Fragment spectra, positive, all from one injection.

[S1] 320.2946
58.0654:27 C3H8N+, 72.0808:4 C4H10N+, 81.0698:1, 83.0855:2 C6H11+, 91.0542:26 C7H7+
92.0575:1, 95.0855:1 C7H11+, 107.0855:1 C8H11+, 183.1743:3 C12H23O+, 184.1777:4
212.2372:4 C14H30N+, 228.2316:3 C14H30NO+ (C7H8 lost), 245.0694:1, 320.2945:100 C21H38NO+ precursor
What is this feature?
Composition C21H38NO+; not identified further. Class: Benzene and substituted derivatives. Observed at 327 s.
Structure candidates for C21H38NO [M]+, most likely first: 26% benzyl-(2-hydroxydodecyl)-dimethylazanium, CCCCCCCCCCC(O)C[N+](C)(C)Cc1ccccc1; 10% benzyl-(12-hydroxydodecyl)-dimethylazanium, C[N+](C)(CCCCCCCCCCCCO)Cc1ccccc1; 64% other

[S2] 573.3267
81.0698:27 C6H9+, 89.0596:100 C4H9O2+, 95.0855:29 C7H11+, 97.1011:49 C7H13+, 123.0803:78 C8H11O+
125.0960:72 C8H13O+, 133.0859:69 C6H13O3+, 171.1377:28 C10H19O2+, 189.1121:74 C9H17O4+, 227.1276:69 C12H19O4+
369.2265:43 C20H33O6+, 371.2271:28 C16H35O9+, 413.2167:40 C21H33O8+, 555.3160:47 C29H47O10+ (H2O lost)
Which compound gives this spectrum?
Best ion formula, uncertain: C29H49O11+. Another ion of the same compound would help confirm this. Observed at 333 s.

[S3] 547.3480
55.0545:17 C4H7+, 83.0854:18 C6H11+, 97.1011:63 C7H13+, 107.0854:20 C8H11+, 125.0960:100 C8H13O+
143.1066:22 C8H15O2+, 189.1120:79 C9H17O4+, 217.1432:21 C11H21O4+, 227.1275:24 C12H19O4+, 245.1381:22 C12H21O5+
359.2424:27 C19H35O6+, 369.2266:31 C20H33O6+, 387.2373:65 C20H35O7+, 529.3373:20 C28H49O9+ (H2O lost)
What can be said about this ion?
C28H51O10+; most likely C28H50O10 as [M+H]+. No structure assigned. Observed at 334 s.

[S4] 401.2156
55.0545:26 C4H7+, 83.0854:15 C6H11+, 97.1011:9 C7H13+, 101.0597:29 C5H9O2+, 111.0440:51 C6H7O2+
111.0803:7 C7H11O+, 125.0960:10 C8H13O+, 129.0545:70 C6H9O3+, 147.0650:51 C6H11O4+, 175.0964:8 C8H15O4+
183.1014:29 C10H15O3+, 189.1120:8 C9H17O4+, 201.1119:100 C10H17O4+, 401.2173:19 C20H33O8+ precursor
What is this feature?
Composition C20H33O8+; not identified further. Observed at 334 s.

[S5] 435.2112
146.9816:25 C2H5NaO4P+, 155.0677:29 C6H12NaO3+, 156.0710:1, 164.9922:5 C2H7NaO5P+, 203.0443:2 C6H13NaO4P+
217.0235:4 C6H11NaO5P+, 221.0549:2 C6H15NaO5P+, 235.0339:16 C6H13NaO6P+, 236.0370:1, 265.0810:4
321.1432:2 C12H27NaO6P+, 335.1226:28 C12H25NaO7P+, 336.1258:3, 435.2113:100 C18H37NaO8P+ precursor
What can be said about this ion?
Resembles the [M+Na]+ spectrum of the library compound (CCCCOCCOP(=O)(OCCOCCCC)OCCOCCC(C)O, m/z 437.2275); the precursor differs by -H2. That gives C18H37O8P ([M+Na]+). Most simply two fewer hydrogens (one more ring or double bond), position undetermined. Observed at 334 s.

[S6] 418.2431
55.0545:11 C4H7+, 101.0597:13 C5H9O2+, 109.1011:6, 111.0440:29 C6H7O2+, 129.0545:53 C6H9O3+
147.0650:35 C6H11O4+, 183.1015:24 C10H15O3+, 201.1120:100 C10H17O4+, 202.1154:6, 229.1433:11
255.1588:6 C14H23O4+, 329.1589:15, 401.2166:44 C20H33O8+ (NH3 lost), 402.2200:6
What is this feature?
[M+NH4]+ of C20H32O8. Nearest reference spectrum (AA-BD)2 cylic, O=C1CCCCC(=O)OCCCCOC(=O)CCCCC(=O)OCCCCO1; the fit is partial, so an isomer is as likely. Observed at 334 s.

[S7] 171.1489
55.0545:4 C4H7+, 69.0700:3 C5H9+, 72.0444:28 C3H6NO+ (C6H13N lost), 83.0854:9 C6H11+ (C3H8N2O lost), 84.0443:15 C4H6NO+ (C5H13N lost)
89.0708:57 C3H9N2O+ (C6H10 lost), 97.0076:3, 107.0854:3 C8H11+ (CH8N2O lost), 125.0960:4 C8H13O+ (CH6N2 lost), 130.0498:24
148.0183:8, 148.9769:10, 153.0908:4, 171.1491:100 C9H19N2O+ precursor
What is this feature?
C9H19N2O+; most likely C9H18N2O as [M+H]+. No structure assigned. Observed at 335 s.
Structure candidates for C9H18N2O [M+H]+, most likely first: 14% 3-Cyclohexyl-1,1-dimethylurea, CN(C)C(=O)NC1CCCCC1; 86% other

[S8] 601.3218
59.0494:12 C3H7O+, 81.0699:19 C6H9+, 95.0855:17 C7H11+, 97.1012:32 C7H13+, 123.0804:56 C8H11O+
125.0960:51 C8H13O+, 141.0909:16 C8H13O2+, 153.0909:26 C9H13O2+, 187.0964:21 C9H15O4+, 189.1121:61 C9H17O4+
227.1276:100 C12H19O4+, 397.2218:31 C21H33O7+, 413.2167:52 C21H33O8+, 583.3105:41 C30H47O11+ (H2O lost)
What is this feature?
C30H49O12+; most likely C30H48O12 as [M+H]+. No structure assigned. Observed at 338 s.

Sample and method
Source given for the study: built environment
Instrument: Q Exactive
Study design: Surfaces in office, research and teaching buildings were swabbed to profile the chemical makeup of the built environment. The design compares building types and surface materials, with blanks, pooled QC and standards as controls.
Setting: teaching building
Method: C18 positive ESI Q Exactive Plus
Surface location: floor_addIfOfficeOrLab
Material: metal surface swab
Extract: 50% ethanol
Dataset: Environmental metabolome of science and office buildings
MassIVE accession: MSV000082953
